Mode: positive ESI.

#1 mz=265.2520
strong (>30%): 265.252 [C18H33O+ (precursor)]
medium (5-30%): 97.101 [C7H13+] 219.920 247.241 [C18H31+ (loss of H2O)]
weak (<5%): 95.085 [C7H11+] 109.101 [C8H13+] 111.116 [C8H15+] 121.100 [C9H13+] 128.953 146.035
Interpretation: Composition C18H33O+; not identified further. Elutes at 1.9 min.

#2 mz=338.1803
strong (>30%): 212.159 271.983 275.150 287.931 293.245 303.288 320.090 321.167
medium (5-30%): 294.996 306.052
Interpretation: Unassigned. Elutes at 3.6 min.

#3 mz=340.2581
strong (>30%): 322.248 [C18H32N3O2+ (loss of H2O)] 340.258 [C18H34N3O3+ (precursor)]
medium (5-30%): 213.196 [C12H25N2O+]
weak (<5%): 100.112 [C6H14N+] 209.164 [C12H21N2O+]
Interpretation: C18H34N3O3+; most likely C18H33N3O3 as [M+H]+. No structure assigned. Elutes at 3.9 min.
Candidates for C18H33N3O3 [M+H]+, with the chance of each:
- O=C1CCCCCNC(=O)CCCCC(=O)NCCCCCCN1 (in silico) 18%
- O=C1CCCCCNC(=O)CCCCCNC(=O)CCCCCN1 16%
- not listed 66%

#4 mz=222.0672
strong (>30%): 222.067 [C12H13ClNO+ (precursor)]
medium (5-30%): 125.015 [C7H6Cl+ (loss of C5H7NO)] 177.046 [C11H10Cl+ (loss of CH3NO)] 179.062 [C11H12Cl+ (loss of HNCO)] 194.072 [C11H13ClN+ (loss of CO)] 204.057 [C12H11ClN+ (loss of H2O)]
weak (<5%): 138.010 [C7H5ClN+ (loss of C5H8O)] 158.096 [C11H12N+ (loss of CHClO)] 166.041 [C9H9ClN+ (loss of C3H4O)] 205.041 [C12H10ClO+ (loss of NH3)]
Interpretation: Composition C12H13ClNO+; not identified further. Elutes at 4.0 min.

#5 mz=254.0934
strong (>30%): 195.057 [C11H12ClO+ (loss of C2H5NO)] 254.094 [C13H17ClNO2+ (precursor)]
medium (5-30%): 125.015 [C7H6Cl+] 151.031 [C9H8Cl+] 177.046 [C11H10Cl+ (loss of C2H7NO2)] 205.041 [C12H10ClO+ (loss of CH7NO)] 236.083 [C13H15ClNO+ (loss of H2O)]
weak (<5%): 152.026 [C8H7ClN+] 163.031 [C10H8Cl+ (loss of C3H9NO2)] 223.052 [C12H12ClO2+ (loss of CH5N)]
Interpretation: C13H17ClNO2+; most likely C13H16ClNO2 as [M+H]+. No structure assigned. Class: Benzene and substituted derivatives. Elutes at 4.1 min.
Candidates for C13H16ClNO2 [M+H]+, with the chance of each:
- Cyclohexanone, 2-(2-chlorophenyl)-6-hydroxy-2-(methylamino), CNC1(c2ccccc2Cl)CCCC(O)C1=O 38%
- CNC1(c2ccccc2Cl)CCC(O)CC1=O 11%
- 4-Hydroxyketamine, CNC1(c2ccccc2Cl)CC(O)CCC1=O 6%
- not listed 45%

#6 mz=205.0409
strong (>30%): 205.041 [C12H10ClO+ (precursor)]
medium (5-30%): 142.077 [C11H10+•] 170.072 [C12H10O+•] 177.046 [C11H10Cl+ (loss of CO)]
weak (<5%): 141.070 [C11H9+ (loss of CHClO)] 169.065 [C12H9O+ (loss of HCl)] 187.030 [C12H8Cl+ (loss of H2O)]
Interpretation: Composition C12H10ClO+; not identified further. Elutes at 4.1 min.
Candidates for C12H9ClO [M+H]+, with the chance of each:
- Clc1ccccc1C=Cc1ccco1 (in silico) 6%
- 2-[(E)-2-(4-chlorophenyl)ethenyl]furan, Clc1ccc(C=Cc2ccco2)cc1 5%
- not listed 89%

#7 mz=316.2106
strong (>30%): 102.091 [C5H12NO+] 316.211 [C16H30NO5+ (precursor)]
medium (5-30%): 123.117 [C9H15+]
weak (<5%): 128.107 [C7H14NO+] 184.169 [C11H22NO+]
Interpretation: C16H30NO5+; most likely C16H29NO5 as [M+H]+. No structure assigned. Elutes at 4.5 min.
Candidates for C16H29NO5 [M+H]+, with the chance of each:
- COC(=O)CCC(=O)OCCN1C(C)(C)CC(O)CC1(C)C 11%
- CC1(C)CC(OC(=O)CCCC(=O)O)CC(C)(C)N1CCO (in silico) 3%
- COC(=O)CCC(=O)OC1CC(C)(C)N(CCO)C(C)(C)C1 (in silico) 3%
- not listed 83%

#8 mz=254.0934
strong (>30%): 254.094 [C13H17ClNO2+ (precursor)]
medium (5-30%): 111.044 [C6H7O2+] 177.046 [C11H10Cl+ (loss of C2H7NO2)] 179.025 [C10H8ClO+ (loss of C3H9NO)] 205.041 [C12H10ClO+ (loss of CH7NO)] 223.052 [C12H12ClO2+ (loss of CH5N)] 236.083 [C13H15ClNO+ (loss of H2O)]
weak (<5%): 163.031 [C10H8Cl+ (loss of C3H9NO2)] 195.057 [C11H12ClO+ (loss of C2H5NO)] 218.073 [C13H13ClN+ (loss of 2 H2O)]
Interpretation: C13H17ClNO2+; most likely C13H16ClNO2 as [M+H]+. No structure assigned. Elutes at 5.1 min.
Candidates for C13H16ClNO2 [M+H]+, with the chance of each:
- Cyclohexanone, 2-(2-chlorophenyl)-6-hydroxy-2-(methylamino), CNC1(c2ccccc2Cl)CCCC(O)C1=O 24%
- 4-Hydroxyketamine, CNC1(c2ccccc2Cl)CC(O)CCC1=O 17%
- CNC1(c2ccccc2Cl)CCC(O)CC1=O 13%
- not listed 46%

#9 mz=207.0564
strong (>30%): 207.057 [C12H12ClO+ (precursor)]
medium (5-30%): 125.015 [C7H6Cl+ (loss of C5H6O)] 138.994 [C7H4ClO+ (loss of C5H8)] 179.062 [C11H12Cl+ (loss of CO)]
weak (<5%): 95.049 [C6H7O+] 141.010 [C7H6ClO+ (loss of C5H6)] 151.031 [C9H8Cl+ (loss of C3H4O)] 163.031 [C10H8Cl+ (loss of C2H4O)] 165.010 [C9H6ClO+ (loss of C3H6)] 189.047 [C12H10Cl+ (loss of H2O)]
Interpretation: Composition C12H12ClO+; not identified further. May be an in-source fragment. Elutes at 5.6 min.

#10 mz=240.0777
strong (>30%): 125.015 [C7H6Cl+] 195.057 [C11H12ClO+ (loss of CH3NO)] 207.057 222.068 [C12H13ClNO+ (loss of H2O)] 240.079 [C12H15ClNO2+ (precursor)]
medium (5-30%): 179.025 [C10H8ClO+ (loss of C2H7NO)] 179.062 [C11H12Cl+ (loss of CH3NO2)] 194.073 [C11H13ClN+ (loss of CH2O2)] 205.041 [C12H10ClO+ (loss of H2O + NH3)] 209.053
Interpretation: C12H15ClNO2+; most likely C12H14ClNO2 as [M+H]+. No structure assigned. Elutes at 5.6 min.
Candidates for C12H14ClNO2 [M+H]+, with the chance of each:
- Hydroxynorketamine, NC1(c2ccccc2Cl)CCCC(O)C1=O 21%
- O=C1CCCCC1(NO)c1ccccc1Cl (in silico) 6%
- not listed 73%

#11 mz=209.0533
strong (>30%): 209.053 [C9H12ClF2O+ (precursor)]
medium (5-30%): 127.012 [C4H6ClF2+ (loss of C5H6O)] 140.991 [C4H4ClF2O+ (loss of C5H8)] 181.059 [C8H12ClF2+ (loss of CO)]
weak (<5%): 95.049 [C6H7O+] 126.018 143.007 [C4H6ClF2O+ (loss of C5H6)] 165.028 [C7H8ClF2+ (loss of C2H4O)] 167.007 [C6H6ClF2O+ (loss of C3H6)] 191.043 [C9H10ClF2+ (loss of H2O)]
Interpretation: The ion is best explained as C9H12ClF2O+. Elutes at 6.2 min.

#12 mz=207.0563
strong (>30%): 179.062 [C11H12Cl+ (loss of CO)] 207.057 [C12H12ClO+ (precursor)]
medium (5-30%): 125.015 [C7H6Cl+ (loss of C5H6O)] 163.031 [C10H8Cl+ (loss of C2H4O)]
weak (<5%): 138.994 [C7H4ClO+ (loss of C5H8)] 141.010 [C7H6ClO+ (loss of C5H6)] 151.031 [C9H8Cl+ (loss of C3H4O)] 165.010 [C9H6ClO+ (loss of C3H6)] 189.046 [C12H10Cl+ (loss of H2O)]
Interpretation: Composition C12H12ClO+; not identified further. Elutes at 6.7 min.
Candidates, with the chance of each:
- 2-(2-chlorophenyl)-2-hydroxycyclohexan-1-one, O=C1CCCCC1(O)c1ccccc1Cl as [M+H-H2O]+ 22%
- 2-(4-chlorophenyl)cyclohex-2-en-1-one, O=C1CCCC=C1c1ccc(Cl)cc1 as [M+H]+ 4%
- 2-[(2-chlorophenyl)methylidene]cyclopentan-1-one, O=C1CCCC1=Cc1ccccc1Cl as [M+H]+ 4%
- not listed 70%

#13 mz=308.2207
strong (>30%): 291.194 [C18H27O3+ (loss of NH3)] 308.220 [C18H30NO3+ (precursor)]
medium (5-30%): 193.122 [C12H17O2+] 245.189 [C17H25O+ (loss of CH5NO2)] 273.184 [C18H25O2+ (loss of H2O + NH3)] 290.211 [C18H28NO2+ (loss of H2O)]
weak (<5%): 175.111 [C12H15O+] 179.106 [C11H15O2+] 207.137 [C13H19O2+] 263.200 [C17H27O2+ (loss of CH3NO)]
Interpretation: Composition C18H30NO3+; not identified further. Elutes at 7.0 min.

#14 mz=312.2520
strong (>30%): 252.078 277.216 [C18H29O2+ (loss of H2O + NH3)] 295.227 [C18H31O3+ (loss of NH3)]
medium (5-30%): 109.101 [C8H13+] 161.132 [C12H17+] 180.025 259.205 [C18H27O+ (loss of 2 H2O + NH3)] 276.232 [C18H30NO+ (loss of 2 H2O)] 294.241 [C18H32NO2+ (loss of H2O)] 312.253 [C18H34NO3+ (precursor)]
Interpretation: Composition C18H34NO3+; not identified further. Elutes at 7.1 min.

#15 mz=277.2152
strong (>30%): 95.049 151.111 [C10H15O+] 277.212
medium (5-30%): 93.070 [C7H9+] 95.085 [C7H11+] 107.085 [C8H11+] 121.101 [C9H13+] 133.101 [C10H13+] 135.116 [C10H15+] 165.127
Interpretation: C18H28O2, [M+H]+: FA 18:4 or an isomer (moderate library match). Elutes at 7.2 min.

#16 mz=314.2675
strong (>30%): 261.221 [C18H29O+ (loss of 2 H2O + NH3)] 279.231 [C18H31O2+ (loss of H2O + NH3)] 296.258 [C18H34NO2+ (loss of H2O)]
medium (5-30%): 95.085 [C7H11+] 147.116 [C11H15+] 184.169 [C11H22NO+] 186.148 243.210 [C18H27+ (loss of H9NO3)] 278.247 [C18H32NO+ (loss of 2 H2O)] 314.265 [C18H36NO3+ (precursor)]
Interpretation: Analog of FA 18:2;O; mass difference +17.0265, +H3N. 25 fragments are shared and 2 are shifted. Ion formula C18H36NO3+. The link is tentative. Elutes at 7.8 min.

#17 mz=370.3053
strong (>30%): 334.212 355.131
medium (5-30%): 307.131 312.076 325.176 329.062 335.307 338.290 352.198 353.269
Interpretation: Unassigned. Elutes at 8.0 min.

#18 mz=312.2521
strong (>30%): 277.216 [C18H29O2+ (loss of H2O + NH3)] 295.227 [C18H31O3+ (loss of NH3)]
medium (5-30%): 109.101 [C8H13+] 128.953 135.116 [C10H15+] 180.025 181.010 253.889 259.205 [C18H27O+ (loss of 2 H2O + NH3)] 294.241 [C18H32NO2+ (loss of H2O)]
Interpretation: Composition C18H34NO3+; not identified further. Elutes at 8.1 min.

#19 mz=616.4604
strong (>30%): 117.091 [C6H13O2+] 175.132 [C9H19O3+]
medium (5-30%): 115.075 [C6H11O2+] 233.174 [C12H25O4+]
weak (<5%): 99.081 [C6H11O+]
Interpretation: [M+NH4]+ of C30H62O11: PPG (10), CC(O)COC(C)COC(C)COC(C)COC(C)COC(C)COC(C)COC(C)COC(C)COC(C)CO, or an isomer much like it. Elutes at 8.2 min.
Candidates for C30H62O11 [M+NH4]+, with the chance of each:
- PPG (10), CC(O)COC(C)COC(C)COC(C)COC(C)COC(C)COC(C)COC(C)COC(C)COC(C)CO 47%
- CC(O)COC(C)COC(C)COC(C)COC(C)COCC(C)OCC(C)OCC(C)OCC(C)OCC(C)O 10%
- not listed 43%

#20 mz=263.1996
strong (>30%): 263.200 [C17H27O2+ (precursor)]
medium (5-30%): 121.101 [C9H13+] 135.117 [C10H15+] 147.117 [C11H15+] 149.132 [C11H17+] 161.132 [C12H17+] 203.179 [C15H23+ (loss of C2H4O2)] 207.137 [C13H19O2+ (loss of C4H8)] 227.179 [C17H23+ (loss of 2 H2O)] 245.189 [C17H25O+ (loss of H2O)]
Interpretation: Composition C17H27O2+; not identified further. Elutes at 8.4 min.

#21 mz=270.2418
strong (>30%): 97.101 [C7H13+] 217.194 [C16H25+ (loss of 2 H2O + NH3)] 225.221 [C15H29O+ (loss of CH3NO)] 235.205 [C16H27O+ (loss of H2O + NH3)] 253.215 [C16H29O2+ (loss of NH3)] 270.242 [C16H32NO2+ (precursor)]
medium (5-30%): 95.085 [C7H11+] 109.101 [C8H13+] 111.117 [C8H15+] 207.210 [C15H27+ (loss of CH5NO2)]
Interpretation: Composition C16H32NO2+; not identified further. Elutes at 10.0 min.

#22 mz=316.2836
strong (>30%): 95.085 [C7H11+] 97.101 [C7H13+] 109.101 [C8H13+] 123.117 [C9H15+] 188.115 245.226 [C18H29+ (loss of H9NO3)] 253.252 [C17H33O+ (loss of CH5NO2)] 263.237 [C18H31O+ (loss of 2 H2O + NH3)] 280.263 [C18H34NO+ (loss of 2 H2O)] 281.248 [C18H33O2+ (loss of H2O + NH3)]
Interpretation: Composition C18H38NO3+; not identified further. Elutes at 10.1 min.

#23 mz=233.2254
strong (>30%): 233.226 [C17H29+ (precursor)]
medium (5-30%): 95.085 [C7H11+] 109.101 [C8H13+] 121.101 [C9H13+] 123.117 [C9H15+] 135.116 [C10H15+ (loss of C7H14)] 137.132 [C10H17+ (loss of C7H12)] 149.132 [C11H17+ (loss of C6H12)] 151.148 [C11H19+ (loss of C6H10)] 163.148 [C12H19+ (loss of C5H10)]
Interpretation: Composition C17H29+; not identified further. Elutes at 10.8 min.

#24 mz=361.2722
strong (>30%): 95.085 [C7H11+] 119.085 [C9H11+] 129.054 [C6H9O3+] 361.272 [C23H37O3+ (precursor)]
medium (5-30%): 91.054 [C7H7+] 93.070 [C7H9+] 105.070 [C8H9+] 133.101 [C10H13+] 203.178 [C15H23+] 269.226 [C20H29+ (loss of C3H8O3)]
Interpretation: Composition C23H37O3+; not identified further. Elutes at 11.9 min.

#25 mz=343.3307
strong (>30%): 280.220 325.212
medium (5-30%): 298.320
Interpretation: Unknown. Elutes at 12.4 min.

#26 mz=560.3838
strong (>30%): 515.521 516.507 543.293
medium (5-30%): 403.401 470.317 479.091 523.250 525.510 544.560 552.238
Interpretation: Unassigned. Elutes at 13.3 min.

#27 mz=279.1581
strong (>30%): 95.085 [C7H11+] 109.101 [C8H13+] 123.117 [C9H15+] 127.111 [C8H15O+] 135.116 [C10H15+] 137.132 [C10H17+] 149.023 [C8H5O3+] 261.220 262.224
medium (5-30%): 243.210
Interpretation: C16H23O4+; most likely C16H22O4 as [M+H]+. No structure assigned. Elutes at 13.9 min.

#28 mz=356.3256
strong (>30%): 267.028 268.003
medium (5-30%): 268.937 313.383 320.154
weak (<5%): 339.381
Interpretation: Not annotated. Elutes at 15.6 min.

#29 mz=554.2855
strong (>30%): 91.054 [C7H7+] 93.070 [C7H9+] 105.070 [C8H9+] 117.070 [C9H9+] 119.085 [C9H11+] 131.085 [C10H11+] 145.101 [C11H13+] 413.267 [C26H37O4+]
medium (5-30%): 103.039 133.101 [C10H13+]
Interpretation: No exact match. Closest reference: LPE 22:6 ([M+H]+ 526.2928), shifted by +27.9949 (+CO). 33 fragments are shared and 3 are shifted. That gives C28H44NO8P ([M+H]+). The link is tentative. Elutes at 15.8 min.

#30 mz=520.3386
strong (>30%): 104.107 [C5H14NO+] 184.073 [C5H15NO4P+]
medium (5-30%): 502.329 [C26H49NO6P+ (loss of H2O)] 520.339 [C26H51NO7P+ (precursor)]
Interpretation: [M+H]+ of LPC 18:2, C26H50NO7P (rule-based lipid annotation). Double-bond position and branching are not determined. Elutes at 15.8 min.

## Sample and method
Organism: Mus musculus
Mass spectrometer: LTQ Orbitrap Velos
Study design: Lipidomics of C57BL/6J mouse cortex after infection with wild-type West Nile virus, an E218A mutant, or mock inoculation with PBS. Samples were collected at 1, 2, 4 and 6 days after infection with 5 mice per group.
This injection: treatment: mock (PBS); method: LC-MS/MS lipidomics, positive mode, C18 150 mm; strain: C57BL/6J; material: brain cortex; time: 2 days; extract: MPLEx chloroform/methanol, lipid phase
Data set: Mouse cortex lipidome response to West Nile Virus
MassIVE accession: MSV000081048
